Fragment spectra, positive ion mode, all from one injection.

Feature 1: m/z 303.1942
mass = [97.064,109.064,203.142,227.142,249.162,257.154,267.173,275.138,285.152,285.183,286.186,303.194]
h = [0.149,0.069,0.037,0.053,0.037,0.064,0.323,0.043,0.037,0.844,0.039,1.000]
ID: Likely formula C19H26O3 ([M+H]+, ion C19H27O3+). tR 6.1 min.
Fragment ions: 97.064 C6H9O+; 109.064 C7H9O+; 203.142 C14H19O+; 227.142 C16H19O+ loss of C3H8O2; 249.162 C19H21+ loss of 3 H2O; 267.173 C19H23O+ loss of 2 H2O; 285.183 C19H25O2+ loss of H2O; 303.194 C19H27O3+ precursor
Ranked candidates for C19H26O3 [M+H]+: 4-Androsten-11beta-ol-3,17-dione, CC12CC(O)C3C(CCC4=CC(=O)CCC43C)C1CCC2=O (0.31); 9alpha-hydroxy-androst-4-ene-3,17-dione, CC12CCC3(O)C(CCC4=CC(=O)CCC43C)C1CCC2=O (0.15); 12beta-hydroxyandrost-4-ene-3,17-dione, CC12CCC(=O)C=C1CCC1C2CC(O)C2(C)C(=O)CCC12 (0.13); CC12CCC3C4(C)CCC(=O)C=C4CCC3(O)C1CCC2=O (0.10); other (0.31)

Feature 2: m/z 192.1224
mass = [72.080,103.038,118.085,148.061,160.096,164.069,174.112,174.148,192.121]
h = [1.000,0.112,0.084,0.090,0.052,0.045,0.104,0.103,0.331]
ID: Likely formula C8H17NO4 ([M+H]+, ion C8H18NO4+). tR 0.8 min.
Fragment ions: 72.080 C4H10N+; 103.038 C4H7O3+ loss of C4H11NO; 118.085 C5H12NO2+ loss of C3H6O2; 160.096 C7H14NO3+ loss of CH4O; 174.112 C8H16NO3+ loss of H2O; 192.121 C8H18NO4+ precursor
Ranked candidates for C8H17NO4 [M+H]+: 2,3-dihydroxypropyl (2S)-2-amino-3-methylbutanoate, CC(C)C(N)C(=O)OCC(O)CO (0.25); CC(C)C(NC(C)C(O)O)C(=O)O (0.09); CC(C)C(N)C(=O)OC(CO)CO (in silico) (0.03); other (0.63)

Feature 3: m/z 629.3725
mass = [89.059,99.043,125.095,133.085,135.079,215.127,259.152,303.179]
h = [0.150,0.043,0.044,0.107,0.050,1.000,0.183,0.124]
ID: Composition C29H57O14+; not identified further. tR 6.1 min.
Fragment ions: 89.059 C4H9O2+; 99.043 C5H7O2+; 125.095 C8H13O+; 133.085 C6H13O3+; 135.079 C9H11O+; 215.127 C11H19O4+; 259.152 C13H23O5+

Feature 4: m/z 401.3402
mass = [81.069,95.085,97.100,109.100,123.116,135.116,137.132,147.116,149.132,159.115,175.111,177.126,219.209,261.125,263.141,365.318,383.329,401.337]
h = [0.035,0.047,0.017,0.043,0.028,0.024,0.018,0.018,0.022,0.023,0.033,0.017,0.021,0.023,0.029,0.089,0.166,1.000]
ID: Composition C27H45O2+; not identified further. tR 11.4 min.
Fragment ions: 81.069 C6H9+; 95.085 C7H11+; 97.100 C7H13+; 109.100 C8H13+; 123.116 C9H15+; 135.116 C10H15+; 137.132 C10H17+; 147.116 C11H15+; 149.132 C11H17+; 159.115 C12H15+; 175.111 C12H15O+; 177.126 C12H17O+; 219.209 C16H27+; 365.318 C27H41+ loss of 2 H2O; 383.329 C27H43O+ loss of H2O; 401.337 C27H45O2+ precursor

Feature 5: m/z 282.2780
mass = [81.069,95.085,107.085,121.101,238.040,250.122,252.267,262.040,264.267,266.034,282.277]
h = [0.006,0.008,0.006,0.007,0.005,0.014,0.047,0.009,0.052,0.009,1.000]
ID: Composition C18H36NO+; not identified further. tR 8.7 min.
Fragment ions: 81.069 C6H9+; 95.085 C7H11+; 107.085 C8H11+; 121.101 C9H13+; 252.267 C17H34N+ loss of CH2O; 264.267 C18H34N+ loss of H2O; 282.277 C18H36NO+ precursor

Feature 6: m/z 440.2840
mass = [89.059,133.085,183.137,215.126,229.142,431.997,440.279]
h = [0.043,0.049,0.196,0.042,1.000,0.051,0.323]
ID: Likely formula C20H38O9 ([M+NH4]+, ion C20H42NO9+). tR 6.9 min.
Fragment ions: 89.059 C4H9O2+; 133.085 C6H13O3+; 183.137 C11H19O2+; 215.126 C11H19O4+; 229.142 C12H21O4+; 440.279 C20H42NO9+ precursor
Ranked candidates for C20H38O9 [M+NH4]+: O=C(O)CCCCCCCCC(=O)OCCOCCOCCOCCOCCO (0.48); other (0.52)

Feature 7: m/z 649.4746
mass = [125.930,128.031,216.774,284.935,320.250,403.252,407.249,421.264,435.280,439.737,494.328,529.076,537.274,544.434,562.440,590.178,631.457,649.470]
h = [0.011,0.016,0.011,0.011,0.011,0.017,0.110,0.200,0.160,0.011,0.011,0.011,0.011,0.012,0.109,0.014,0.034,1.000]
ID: Likely formula C35H66N2O7 ([M+Na]+, ion C35H66N2NaO7+). tR 12.1 min.
Fragment ions: 128.031 C3H7NNaO3+; 407.249 C20H36N2NaO5+; 421.264 C21H38N2NaO5+; 435.280 C22H40N2NaO5+; 562.440 C32H61NNaO5+ loss of C3H5NO2; 649.470 C35H66N2NaO7+ precursor
Ranked candidates for C35H66N2O7 [M+Na]+: NAGlySer 14:0/16:0, CCCCCCCCCCCCCC(=O)OC(CCCCCCCC)CCCCCCC(=O)NCC(=O)NC(CO)C(=O)O (0.06); CC(C)CCCCCCCCCCCC(=O)OC(CCCCCCCCCC(C)C)CC(=O)NCC(=O)NC(CO)C(=O)O (in silico) (0.06); CCCCCCCCCCCCCCC(=O)OC(CCCCCCC)CCCCCCC(=O)NCC(=O)NC(CO)C(=O)O (0.05); CC(C)CCCCCCCCCCC(=O)OC(CCCCCCCCCCC(C)C)CC(=O)NCC(=O)NC(CO)C(=O)O (in silico) (0.04); other (0.79)

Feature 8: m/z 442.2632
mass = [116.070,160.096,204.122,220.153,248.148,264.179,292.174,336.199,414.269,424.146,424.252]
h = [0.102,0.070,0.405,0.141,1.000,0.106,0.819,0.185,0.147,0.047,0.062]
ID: Best ion formula, uncertain: C19H40NO10+. tR 3.3 min.
Fragment ions: 116.070 C5H10NO2+; 160.096 C7H14NO3+; 204.122 C9H18NO4+; 220.153 C10H22NO4+; 248.148 C11H22NO5+; 264.179 C12H26NO5+; 292.174 C13H26NO6+; 336.199 C15H30NO7+; 424.252 C19H38NO9+ loss of H2O

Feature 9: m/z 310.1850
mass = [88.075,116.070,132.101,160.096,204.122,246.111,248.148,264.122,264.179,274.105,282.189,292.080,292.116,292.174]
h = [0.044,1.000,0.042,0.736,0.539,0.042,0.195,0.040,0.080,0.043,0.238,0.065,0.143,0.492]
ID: Likely formula C13H27NO7 ([M+H]+, ion C13H28NO7+). tR 2.4 min.
Fragment ions: 88.075 C4H10NO+; 116.070 C5H10NO2+; 132.101 C6H14NO2+; 160.096 C7H14NO3+; 204.122 C9H18NO4+; 248.148 C11H22NO5+ loss of C2H6O2; 264.179 C12H26NO5+ loss of CH2O2; 282.189 C12H28NO6+ loss of CO; 292.174 C13H26NO6+ loss of H2O

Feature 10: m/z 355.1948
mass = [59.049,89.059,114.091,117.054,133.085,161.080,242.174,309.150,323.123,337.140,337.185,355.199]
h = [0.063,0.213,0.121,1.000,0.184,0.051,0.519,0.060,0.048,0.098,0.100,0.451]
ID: Likely formula C15H30O9 ([M+H]+, ion C15H31O9+). tR 3.7 min.
Fragment ions: 59.049 C3H7O+; 89.059 C4H9O2+; 117.054 C5H9O3+; 133.085 C6H13O3+; 161.080 C7H13O4+
Ranked candidates for C15H30O9 [M+H]+: COC(=O)COCCOCCOCCOCCOCCOCCO (0.38); O=C(O)CCOCCOCCOCCOCCOCCOCCO (0.13); other (0.49)

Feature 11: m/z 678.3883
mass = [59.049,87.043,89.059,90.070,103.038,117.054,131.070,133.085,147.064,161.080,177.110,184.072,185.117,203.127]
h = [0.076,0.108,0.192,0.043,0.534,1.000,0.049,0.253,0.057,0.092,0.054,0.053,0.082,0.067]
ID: Likely formula C29H56O16 ([M+NH4]+, ion C29H60NO16+). tR 4.8 min.
Fragment ions: 59.049 C3H7O+; 87.043 C4H7O2+; 89.059 C4H9O2+; 103.038 C4H7O3+; 117.054 C5H9O3+; 131.070 C6H11O3+; 133.085 C6H13O3+; 147.064 C6H11O4+; 161.080 C7H13O4+; 177.110 C8H17O4+; 185.117 C10H17O3+; 203.127 C10H19O4+
Ranked candidates for C29H56O16 [M+NH4]+: COC(=O)CCOCCOCCOCCOCCOCCOCCOCCOCCOCCOCCOCCOCC(=O)OC (0.20); COC(=O)COCCOCCOCCOCCOCCOCCOCCOCCOCCOCCOCCOCCOC(C)=O (0.14); CCOC(=O)COCCOCCOCCOCCOCCOCCOCCOCCOCCOCCOCCOCC(=O)OC (in silico) (0.07); COC(=O)CCOCCOCCOCCOCCOCCOCCOCCOCCOCCOCCOCCOCCC(=O)O (0.04); other (0.55)

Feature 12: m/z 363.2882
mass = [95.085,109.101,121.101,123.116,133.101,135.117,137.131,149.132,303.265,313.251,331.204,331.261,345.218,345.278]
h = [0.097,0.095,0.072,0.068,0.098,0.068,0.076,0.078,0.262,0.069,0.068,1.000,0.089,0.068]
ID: Composition C23H39O3+; not identified further. tR 10.8 min.
Fragment ions: 95.085 C7H11+; 109.101 C8H13+; 121.101 C9H13+; 123.116 C9H15+; 133.101 C10H13+; 135.117 C10H15+; 137.131 C10H17+; 149.132 C11H17+; 303.265 C21H35O+ loss of C2H4O2; 313.251 C22H33O+ loss of CH6O2; 331.261 C22H35O2+ loss of CH4O

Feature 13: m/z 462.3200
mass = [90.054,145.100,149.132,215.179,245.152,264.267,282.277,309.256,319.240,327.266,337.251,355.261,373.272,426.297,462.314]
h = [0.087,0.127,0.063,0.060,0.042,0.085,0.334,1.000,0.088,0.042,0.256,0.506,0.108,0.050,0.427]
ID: Composition C27H44NO5+; not identified further. tR 8.2 min.
Fragment ions: 90.054 C3H8NO2+; 145.100 C11H13+; 149.132 C11H17+; 245.152 C16H21O2+; 264.267 C18H34N+; 282.277 C18H36NO+; 309.256 C23H33+; 319.240 C24H31+; 327.266 C23H35O+; 337.251 C24H33O+; 355.261 C24H35O2+; 373.272 C24H37O3+ loss of C3H7NO2; 426.297 C27H40NO3+ loss of 2 H2O; 462.314 C27H44NO5+ precursor

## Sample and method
Source given for the study: environmental samples
Mass spectrometer: LTQ Orbitrap Elite
Material: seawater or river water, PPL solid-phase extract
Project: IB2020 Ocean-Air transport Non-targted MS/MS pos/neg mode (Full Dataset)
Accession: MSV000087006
